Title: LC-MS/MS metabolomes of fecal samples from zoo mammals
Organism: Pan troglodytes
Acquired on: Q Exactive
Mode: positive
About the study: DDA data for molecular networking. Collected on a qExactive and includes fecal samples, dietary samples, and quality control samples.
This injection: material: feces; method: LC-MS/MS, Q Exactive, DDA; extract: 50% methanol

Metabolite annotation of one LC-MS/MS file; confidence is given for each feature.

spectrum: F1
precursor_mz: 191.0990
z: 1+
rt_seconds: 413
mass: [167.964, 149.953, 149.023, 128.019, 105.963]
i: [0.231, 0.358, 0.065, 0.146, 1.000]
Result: Unassigned.

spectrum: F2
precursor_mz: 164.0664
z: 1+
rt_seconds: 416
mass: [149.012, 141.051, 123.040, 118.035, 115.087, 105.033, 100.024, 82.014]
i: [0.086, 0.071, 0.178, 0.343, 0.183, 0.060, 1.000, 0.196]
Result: Not annotated.

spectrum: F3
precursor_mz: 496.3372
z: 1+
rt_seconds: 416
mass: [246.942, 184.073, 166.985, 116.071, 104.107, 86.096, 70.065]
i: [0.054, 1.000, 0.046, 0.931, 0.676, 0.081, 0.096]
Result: lysophosphatidylcholine; LPC 16:0; C24H50NO7P; [M+H]+.

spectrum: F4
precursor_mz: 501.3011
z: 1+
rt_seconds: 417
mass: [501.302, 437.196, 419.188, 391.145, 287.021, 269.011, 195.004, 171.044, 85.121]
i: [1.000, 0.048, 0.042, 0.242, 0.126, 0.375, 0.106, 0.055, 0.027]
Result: Unassigned.

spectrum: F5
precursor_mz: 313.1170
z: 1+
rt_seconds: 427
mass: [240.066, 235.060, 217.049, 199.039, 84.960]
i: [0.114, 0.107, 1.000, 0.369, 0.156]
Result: Best formula C17H16N2O4 as [M+H]+; not identified further.

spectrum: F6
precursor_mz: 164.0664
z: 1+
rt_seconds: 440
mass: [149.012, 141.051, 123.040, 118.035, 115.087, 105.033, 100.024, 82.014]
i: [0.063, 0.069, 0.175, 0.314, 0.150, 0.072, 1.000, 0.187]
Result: No annotation.

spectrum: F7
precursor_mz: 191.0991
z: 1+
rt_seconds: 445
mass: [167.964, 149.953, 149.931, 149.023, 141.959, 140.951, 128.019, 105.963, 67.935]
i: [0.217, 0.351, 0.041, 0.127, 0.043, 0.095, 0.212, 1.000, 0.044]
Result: No confident match or formula.

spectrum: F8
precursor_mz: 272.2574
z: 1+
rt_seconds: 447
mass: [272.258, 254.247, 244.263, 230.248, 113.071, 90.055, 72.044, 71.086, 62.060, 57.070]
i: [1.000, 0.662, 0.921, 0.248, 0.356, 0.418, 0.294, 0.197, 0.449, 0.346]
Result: Lipid: NAE 14:0 (C16H33NO2, [M+H]+).

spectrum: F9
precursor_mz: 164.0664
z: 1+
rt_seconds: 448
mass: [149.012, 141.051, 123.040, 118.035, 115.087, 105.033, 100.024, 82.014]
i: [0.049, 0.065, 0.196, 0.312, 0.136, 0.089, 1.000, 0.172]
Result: Unknown.

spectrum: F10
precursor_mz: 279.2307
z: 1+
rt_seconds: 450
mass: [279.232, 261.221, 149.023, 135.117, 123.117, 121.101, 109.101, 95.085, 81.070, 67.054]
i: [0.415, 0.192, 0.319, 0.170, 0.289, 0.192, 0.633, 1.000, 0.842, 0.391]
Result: Composition C18H31O2+; not identified further. Class: Fatty Acyls.

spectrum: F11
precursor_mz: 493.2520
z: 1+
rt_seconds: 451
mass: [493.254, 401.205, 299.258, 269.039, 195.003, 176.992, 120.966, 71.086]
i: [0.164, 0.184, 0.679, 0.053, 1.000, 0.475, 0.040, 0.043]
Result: Lipid LPG 15:0 (C21H43O9P, [M+Na]+); chains and positions are not fixed.

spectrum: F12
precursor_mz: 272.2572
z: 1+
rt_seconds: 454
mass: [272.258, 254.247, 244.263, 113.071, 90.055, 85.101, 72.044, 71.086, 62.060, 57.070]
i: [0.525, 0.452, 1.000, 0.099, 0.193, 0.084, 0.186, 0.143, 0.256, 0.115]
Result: Ion C16H34NO2+, likely [M+H]+ of C16H33NO2; structure open.

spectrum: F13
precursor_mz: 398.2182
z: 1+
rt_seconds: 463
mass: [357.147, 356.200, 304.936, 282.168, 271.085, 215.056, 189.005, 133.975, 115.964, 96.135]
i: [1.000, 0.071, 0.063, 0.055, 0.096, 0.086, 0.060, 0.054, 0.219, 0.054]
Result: Unknown.

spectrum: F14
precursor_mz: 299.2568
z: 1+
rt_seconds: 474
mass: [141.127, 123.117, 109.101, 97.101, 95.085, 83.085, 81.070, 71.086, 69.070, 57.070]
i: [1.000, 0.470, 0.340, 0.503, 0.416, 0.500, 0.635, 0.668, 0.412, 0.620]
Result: Composition C18H35O3+; not identified further. Class: Fatty Acyls.

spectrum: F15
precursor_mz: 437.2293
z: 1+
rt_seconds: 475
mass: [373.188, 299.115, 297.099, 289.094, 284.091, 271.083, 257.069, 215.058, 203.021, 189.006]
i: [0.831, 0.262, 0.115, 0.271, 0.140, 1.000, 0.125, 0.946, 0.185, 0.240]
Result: Not annotated.

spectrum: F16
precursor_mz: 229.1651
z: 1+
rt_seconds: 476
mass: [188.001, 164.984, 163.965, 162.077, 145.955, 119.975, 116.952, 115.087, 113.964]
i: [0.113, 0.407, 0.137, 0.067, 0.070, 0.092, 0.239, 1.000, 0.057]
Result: Composition C10H21N4O2+; not identified further.

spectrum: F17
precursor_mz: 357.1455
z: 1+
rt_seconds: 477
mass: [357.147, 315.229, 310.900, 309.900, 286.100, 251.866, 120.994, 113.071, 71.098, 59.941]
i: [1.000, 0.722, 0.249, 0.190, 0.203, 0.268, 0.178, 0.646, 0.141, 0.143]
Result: Unassigned.

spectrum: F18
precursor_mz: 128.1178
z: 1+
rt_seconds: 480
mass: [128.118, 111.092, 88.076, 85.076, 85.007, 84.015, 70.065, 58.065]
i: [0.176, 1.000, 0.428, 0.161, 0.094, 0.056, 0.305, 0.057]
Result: Composition C6H14N3+; not identified further.
Chance of each structure for C6H13N3 [M+H]+: 2-(2-methyl-4,5-dihydroimidazol-1-yl)ethanamine, CC1=NCCN1CCN: 23% | (2-methyl-1,4,5,6-tetrahydropyrimidin-6-yl)methanamine, CC1=NCCC(CN)N1: 12% | not listed: 65%

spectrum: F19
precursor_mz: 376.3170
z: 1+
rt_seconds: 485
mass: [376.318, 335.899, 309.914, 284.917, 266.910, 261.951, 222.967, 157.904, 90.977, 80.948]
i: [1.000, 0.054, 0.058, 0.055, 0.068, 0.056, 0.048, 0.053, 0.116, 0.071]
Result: No annotation.

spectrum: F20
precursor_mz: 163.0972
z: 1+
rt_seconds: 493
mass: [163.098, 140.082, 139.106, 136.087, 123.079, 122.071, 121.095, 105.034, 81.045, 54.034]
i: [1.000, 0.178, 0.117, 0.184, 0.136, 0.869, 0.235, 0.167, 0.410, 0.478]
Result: Composition C8H11N4+; not identified further.

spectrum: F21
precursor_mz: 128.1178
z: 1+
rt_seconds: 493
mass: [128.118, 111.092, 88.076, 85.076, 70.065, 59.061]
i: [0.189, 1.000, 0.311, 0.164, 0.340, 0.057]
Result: Composition C6H14N3+; not identified further.
Chance of each structure for C6H13N3 [M+H]+: 2-(2-methyl-4,5-dihydroimidazol-1-yl)ethanamine, CC1=NCCN1CCN: 23% | (2-methyl-1,4,5,6-tetrahydropyrimidin-6-yl)methanamine, CC1=NCCC(CN)N1: 12% | not listed: 65%

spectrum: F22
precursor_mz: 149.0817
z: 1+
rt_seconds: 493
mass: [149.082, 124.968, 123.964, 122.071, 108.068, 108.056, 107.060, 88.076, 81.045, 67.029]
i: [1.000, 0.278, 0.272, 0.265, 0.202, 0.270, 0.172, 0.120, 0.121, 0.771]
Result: Composition C7H9N4+; not identified further.

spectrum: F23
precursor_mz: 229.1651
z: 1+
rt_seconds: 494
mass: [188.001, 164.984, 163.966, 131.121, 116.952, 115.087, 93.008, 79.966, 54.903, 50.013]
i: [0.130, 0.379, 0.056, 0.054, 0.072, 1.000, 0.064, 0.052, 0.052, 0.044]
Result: Assigned ions: 115.087 C5H11N2O+, 93.008 C4HN2O+. Composition C10H21N4O2+; not identified further.

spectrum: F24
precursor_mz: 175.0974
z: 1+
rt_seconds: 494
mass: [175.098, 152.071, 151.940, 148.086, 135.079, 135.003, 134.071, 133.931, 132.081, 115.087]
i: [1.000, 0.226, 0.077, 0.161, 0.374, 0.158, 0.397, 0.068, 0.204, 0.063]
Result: Main product ions: 148.086 C8H10N3+, 134.071 C7H8N3+. Composition C9H11N4+; not identified further.

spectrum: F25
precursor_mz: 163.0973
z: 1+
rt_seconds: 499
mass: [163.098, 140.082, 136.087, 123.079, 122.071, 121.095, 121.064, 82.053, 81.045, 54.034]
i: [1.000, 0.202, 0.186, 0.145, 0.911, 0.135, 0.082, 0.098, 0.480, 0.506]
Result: Composition C8H11N4+; not identified further.

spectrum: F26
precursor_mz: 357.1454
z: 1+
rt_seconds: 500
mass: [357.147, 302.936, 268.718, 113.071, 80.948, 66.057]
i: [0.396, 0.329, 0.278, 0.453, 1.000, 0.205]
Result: Unknown.

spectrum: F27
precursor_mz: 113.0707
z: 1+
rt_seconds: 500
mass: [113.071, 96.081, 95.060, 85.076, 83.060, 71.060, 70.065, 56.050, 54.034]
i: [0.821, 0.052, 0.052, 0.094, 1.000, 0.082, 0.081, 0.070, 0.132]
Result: Composition C5H9N2O+; not identified further.

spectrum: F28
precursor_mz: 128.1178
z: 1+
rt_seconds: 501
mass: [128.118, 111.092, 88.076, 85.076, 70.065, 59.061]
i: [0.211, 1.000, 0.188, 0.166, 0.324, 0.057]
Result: Composition C6H14N3+; not identified further.
Chance of each structure for C6H13N3 [M+H]+: 2-(2-methyl-4,5-dihydroimidazol-1-yl)ethanamine, CC1=NCCN1CCN: 10% | not listed: 90%

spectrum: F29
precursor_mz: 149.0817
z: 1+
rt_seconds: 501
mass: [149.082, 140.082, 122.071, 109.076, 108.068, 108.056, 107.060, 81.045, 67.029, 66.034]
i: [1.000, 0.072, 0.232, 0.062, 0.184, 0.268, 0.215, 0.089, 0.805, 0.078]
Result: Composition C7H9N4+; not identified further.

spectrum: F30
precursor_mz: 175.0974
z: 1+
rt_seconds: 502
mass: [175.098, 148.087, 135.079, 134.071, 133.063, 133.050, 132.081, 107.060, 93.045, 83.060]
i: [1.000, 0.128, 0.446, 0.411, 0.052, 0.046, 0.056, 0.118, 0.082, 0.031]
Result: Main product ions: 148.087 C8H10N3+, 134.071 C7H8N3+, 133.050 C6H5N4+, 107.060 C6H7N2+, 93.045 C5H5N2+, 83.060 C4H7N2+. Composition C9H11N4+; not identified further.

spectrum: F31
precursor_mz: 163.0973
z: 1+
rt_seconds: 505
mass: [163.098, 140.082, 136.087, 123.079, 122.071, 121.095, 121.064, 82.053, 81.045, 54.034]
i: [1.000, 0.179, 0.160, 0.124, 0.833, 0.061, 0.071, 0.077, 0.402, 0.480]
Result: Composition C8H11N4+; not identified further.

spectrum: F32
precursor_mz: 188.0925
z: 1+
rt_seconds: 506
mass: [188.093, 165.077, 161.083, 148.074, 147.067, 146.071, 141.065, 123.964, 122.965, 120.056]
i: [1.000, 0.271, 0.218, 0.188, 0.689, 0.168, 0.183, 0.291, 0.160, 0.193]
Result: Composition C9H10N5+; not identified further.

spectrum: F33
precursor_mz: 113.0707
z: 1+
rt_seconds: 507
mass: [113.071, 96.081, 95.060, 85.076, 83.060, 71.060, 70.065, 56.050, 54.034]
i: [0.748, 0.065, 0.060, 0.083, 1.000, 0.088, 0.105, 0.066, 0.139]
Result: Composition C5H9N2O+; not identified further.

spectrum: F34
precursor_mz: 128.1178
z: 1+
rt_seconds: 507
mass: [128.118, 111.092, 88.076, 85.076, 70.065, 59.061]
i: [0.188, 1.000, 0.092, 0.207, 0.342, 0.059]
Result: Fragment formulas: 111.092 C6H11N2+, 85.076 C4H9N2+, 70.065 C4H8N+, 59.061 C2H7N2+. Composition C6H14N3+; not identified further.
Chance of each structure for C6H13N3 [M+H]+: 2-(2-methyl-4,5-dihydroimidazol-1-yl)ethanamine, CC1=NCCN1CCN: 10% | not listed: 90%

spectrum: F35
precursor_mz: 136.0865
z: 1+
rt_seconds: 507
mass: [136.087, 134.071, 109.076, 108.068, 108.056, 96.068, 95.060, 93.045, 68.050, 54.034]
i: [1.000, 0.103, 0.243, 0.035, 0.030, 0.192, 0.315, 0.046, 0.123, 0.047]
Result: Composition C7H10N3+; not identified further.

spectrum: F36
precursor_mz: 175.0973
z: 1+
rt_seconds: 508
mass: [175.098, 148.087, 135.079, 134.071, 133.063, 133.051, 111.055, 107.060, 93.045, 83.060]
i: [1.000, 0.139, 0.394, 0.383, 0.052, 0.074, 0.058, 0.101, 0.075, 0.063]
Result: Fragments: 148.087 C8H10N3+, 134.071 C7H8N3+, 107.060 C6H7N2+, 93.045 C5H5N2+. Composition C9H11N4+; not identified further.

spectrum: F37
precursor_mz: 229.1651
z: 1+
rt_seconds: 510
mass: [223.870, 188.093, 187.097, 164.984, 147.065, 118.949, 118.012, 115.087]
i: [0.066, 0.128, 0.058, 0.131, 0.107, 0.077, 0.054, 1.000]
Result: Composition C10H21N4O2+; not identified further.

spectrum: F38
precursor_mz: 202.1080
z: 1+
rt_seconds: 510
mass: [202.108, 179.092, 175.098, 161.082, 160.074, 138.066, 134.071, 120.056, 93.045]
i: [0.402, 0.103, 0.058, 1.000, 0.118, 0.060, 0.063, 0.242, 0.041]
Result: Fragments: 161.082 C8H9N4+, 134.071 C7H8N3+, 120.056 C6H6N3+. Composition C10H12N5+; not identified further.
